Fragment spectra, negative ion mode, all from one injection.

{"id": "F1", "parent_mz": 301.2160, "charge": "1-", "energy": 30, "msms": [[59.012, 11], [78.957, 6], [203.179, 7, "C15H23- (loss of C5H6O2)"], [248.972, 4], [257.226, 29, "C19H29- (loss of CO2)"], [258.230, 4], [286.048, 8], [301.216, 100, "C20H29O2- (precursor)"]]}
Composition C20H29O2-; not identified further. Another ion of the same compound would help confirm this. Estimated probability 0.98. RT = 769 s

{"id": "F2", "parent_mz": 342.2271, "charge": "1-", "energy": 30, "msms": [[125.095, 8], [127.111, 5], [141.090, 4, "C8H13O2-"], [171.101, 85, "C9H15O3- (loss of C9H17NO2)"], [172.104, 6], [181.122, 8, "C11H17O2- (loss of C7H15NO3)"], [182.117, 22, "C10H16NO2- (loss of C8H16O3)"], [185.116, 7, "C10H17O3- (loss of C8H15NO2)"], [221.189, 4, "C15H25O- (loss of C3H7NO4)"], [225.221, 4, "C15H29O- (loss of C3H3NO4)"], [228.123, 6, "C11H18NO4- (loss of C7H14O)"], [265.180, 11], [267.195, 6, "C16H27O3- (loss of C2H5NO2)"], [269.211, 100, "C16H29O3- (loss of C2H3NO2)"], [270.214, 14], [278.211, 7, "C17H28NO2- (loss of CH2O2 + H2O)"], [283.190, 66, "C16H27O4- (loss of C2H5NO)"], [295.228, 8], [342.232, 22]]}
C18H32NO5-; most likely C18H33NO5 as [M-H]-. No structure assigned. Estimated probability 0.97. RT = 793 s

{"id": "F3", "parent_mz": 313.2373, "charge": "1-", "energy": 30, "msms": [[59.012, 2], [75.007, 1], [141.126, 1], [171.101, 5, "C9H15O3- (loss of C9H18O)"], [251.237, 3, "C17H31O- (loss of CH2O3)"], [277.215, 1, "C18H29O2- (loss of 2 H2O)"], [295.227, 19, "C18H31O3- (loss of H2O)"], [296.230, 3], [311.219, 2], [313.236, 100, "C18H33O4- (precursor)"]]}
C18H33O4-; most likely C18H34O4 as [M-H]-. No structure assigned. Likely class: Fatty Acyls. Estimated probability 0.99. RT = 752 s

{"id": "F4", "parent_mz": 319.2263, "charge": "1-", "energy": 30, "msms": [[71.012, 1], [72.991, 3], [83.048, 1], [88.050, 1], [163.148, 5, "C12H19- (loss of C8H12O3)"], [177.163, 4, "C13H21- (loss of C7H10O3)"], [217.195, 8, "C16H25- (loss of C4H6O3)"], [218.197, 1], [257.226, 1, "C19H29- (loss of CH2O3)"], [257.938, 3], [273.221, 5, "C19H29O- (loss of CH2O2)"], [301.217, 2], [319.226, 100, "C20H31O3- (precursor)"]]}
Composition C20H31O3-; not identified further. Estimated probability 1.00. RT = 764 s

{"id": "F5", "parent_mz": 523.3467, "charge": "1-", "energy": 30, "msms": [[59.012, 19], [71.012, 15], [73.027, 6], [87.007, 5], [89.022, 7], [101.023, 32], [113.023, 14], [161.044, 15, "C6H9O5-"], [161.196, 4], [418.898, 4], [477.341, 100, "C25H49O8- (loss of CH2O2)"], [478.345, 17]]}
Composition C26H51O10-; not identified further. Estimated probability 0.98. RT = 780 s

{"id": "F6", "parent_mz": 830.5885, "charge": "1-", "energy": 30, "msms": [[281.247, 100, "C18H33O2-"], [282.251, 10], [770.566, 18, "C43H81NO8P- (loss of C2H4O2)"], [771.571, 5]]}
[M+HCOO]- of PC 18:1_18:1, C44H84NO8P (rule-based lipid annotation). RT = 772 s

{"id": "F7", "parent_mz": 257.2109, "charge": "1-", "energy": 30, "msms": [[211.205, 43, "C14H27O- (loss of CH2O2)"], [212.208, 4], [239.163, 2], [257.211, 100, "C15H29O3- (precursor)"]]}
Composition C15H29O3-; not identified further. Likely class: Fatty Acyls. Estimated probability 1.00. RT = 768 s

{"id": "F8", "parent_mz": 255.1953, "charge": "1-", "energy": 30, "msms": [[197.189, 62, "C13H25O- (loss of C2H2O2)"], [198.193, 7], [211.206, 5, "C14H27O- (loss of CO2)"], [255.195, 100, "C15H27O3- (precursor)"]]}
Composition C15H27O3-; not identified further. Estimated probability 0.97. RT = 773 s

{"id": "F9", "parent_mz": 243.1952, "charge": "1-", "energy": 30, "msms": [[110.023, 2], [197.189, 49, "C13H25O- (loss of CH2O2)"], [198.193, 6], [243.195, 100, "C14H27O3- (precursor)"]]}
Composition C14H27O3-; not identified further. Likely class: Fatty Acyls. Estimated probability 1.00. RT = 751 s

{"id": "F10", "parent_mz": 249.1483, "charge": "1-", "energy": 30, "msms": [[205.158, 18, "C14H21O- (loss of CO2)"], [206.161, 2], [249.148, 100, "C15H21O3- (precursor)"]]}
C15H21O3-; most likely C15H22O3 as [M-H]-. No structure assigned. Estimated probability 0.99. RT = 757 s

{"id": "F11", "parent_mz": 722.5103, "charge": "1-", "energy": 30, "msms": [[78.957, 6], [140.010, 5], [196.036, 4, "C5H11NO5P-"], [227.200, 9, "C14H27O2-"], [259.242, 6, "C19H31-"], [303.232, 100, "C20H31O2-"], [304.236, 10], [418.273, 6], [436.281, 17, "C21H43NO6P-"], [722.510, 22, "C41H73NO7P- (precursor)"]]}
C41H73NO7P-; most likely C41H74NO7P as [M-H]-. No structure assigned. Likely class: Glycerophospholipids. Estimated probability 0.98. RT = 754 s

{"id": "F12", "parent_mz": 370.2583, "charge": "1-", "energy": 30, "msms": [[125.095, 7], [171.101, 85, "C9H15O3- (loss of C11H21NO2)"], [181.121, 7, "C11H17O2- (loss of C9H19NO3)"], [182.117, 30, "C10H16NO2- (loss of C10H20O3)"], [185.116, 8, "C10H17O3- (loss of C10H19NO2)"], [199.132, 8, "C11H19O3- (loss of C9H17NO2)"], [210.148, 5, "C12H20NO2- (loss of C8H16O3)"], [228.123, 9, "C11H18NO4- (loss of C9H18O)"], [264.065, 11], [293.211, 13, "C18H29O3- (loss of C2H7NO2)"], [297.242, 100, "C18H33O3- (loss of C2H3NO2)"], [298.245, 17], [306.243, 13, "C19H32NO2- (loss of CH2O2 + H2O)"], [311.221, 88, "C18H31O4- (loss of C2H5NO)"], [312.225, 13], [323.259, 11], [340.248, 7, "C19H34NO4- (loss of CH2O)"], [370.258, 35, "C20H36NO5- (precursor)"]]}
Composition C20H36NO5-; not identified further. Estimated probability 0.96. RT = 751 s

{"id": "F13", "parent_mz": 452.2765, "charge": "1-", "energy": 30, "msms": [[196.036, 11, "C5H11NO5P-"], [255.232, 100, "C16H31O2- (loss of C5H12NO5P)"], [256.235, 13], [452.276, 24, "C21H43NO7P- (precursor)"]]}
LPE 16:0, C21H44NO7P, [M-H]-; lysophosphatidylethanolamine by its class-specific fragments. RT = 743 s

{"id": "F14", "parent_mz": 352.2478, "charge": "1-", "energy": 30, "msms": [[182.117, 5, "C10H16NO2- (loss of C10H18O2)"], [293.210, 6, "C18H29O3- (loss of C2H5NO)"], [295.227, 5], [297.242, 18, "C18H33O3- (loss of C2HNO)"], [306.242, 6, "C19H32NO2- (loss of CH2O2)"], [311.221, 100, "C18H31O4- (loss of C2H3N)"], [312.225, 15], [352.248, 18, "C20H34NO4- (precursor)"]]}
Composition C20H34NO4-; not identified further. Estimated probability 0.93. RT = 752 s

{"id": "F15", "parent_mz": 716.5206, "charge": "1-", "energy": 30, "msms": [[140.010, 5], [253.216, 38, "C16H29O2-"], [254.219, 5], [255.232, 41, "C16H31O2-"], [281.247, 100, "C18H33O2-"], [282.251, 12], [283.263, 9, "C18H35O2-"], [716.520, 19, "C39H75NO8P- (precursor)"]]}
Head-group and chain ions give phosphatidylethanolamine: PE 16:0_18:1, C39H76NO8P, [M-H]-. RT = 750 s

{"id": "F16", "parent_mz": 303.2317, "charge": "1-", "energy": 30, "msms": [[59.012, 6], [83.048, 1], [205.194, 3, "C15H25- (loss of C5H6O2)"], [231.210, 1, "C17H27- (loss of C3H4O2)"], [259.242, 10, "C19H31- (loss of CO2)"], [260.245, 2], [285.222, 2], [303.232, 100, "C20H31O2- (precursor)"]]}
C20H31O2-; most likely C20H32O2 as [M-H]-. No structure assigned. Estimated probability 0.97. RT = 790 s

{"id": "F17", "parent_mz": 269.2111, "charge": "1-", "energy": 30, "msms": [[62.962, 10], [211.205, 54, "C14H27O- (loss of C2H2O2)"], [212.209, 7], [223.206, 3, "C15H27O- (loss of CH2O2)"], [225.221, 6, "C15H29O- (loss of CO2)"], [269.211, 100, "C16H29O3- (precursor)"]]}
Composition C16H29O3-; not identified further. Estimated probability 0.99. RT = 792 s

{"id": "F18", "parent_mz": 271.2268, "charge": "1-", "energy": 30, "msms": [[225.221, 41, "C15H29O- (loss of CH2O2)"], [226.224, 4], [271.227, 100, "C16H31O3- (precursor)"]]}
Composition C16H31O3-; not identified further. Likely class: Fatty Acyls. Estimated probability 1.00. RT = 790 s

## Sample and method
Sample origin: Homo sapiens
Genotype: SIRT3 knockdown (shSIRT3)
Strain: RKO
Time: 72 h pyruvate deprivation
Material: colorectal cancer cells
Treatment: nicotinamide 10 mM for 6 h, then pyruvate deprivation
Method: negative mode, HSS T3 reversed phase
Data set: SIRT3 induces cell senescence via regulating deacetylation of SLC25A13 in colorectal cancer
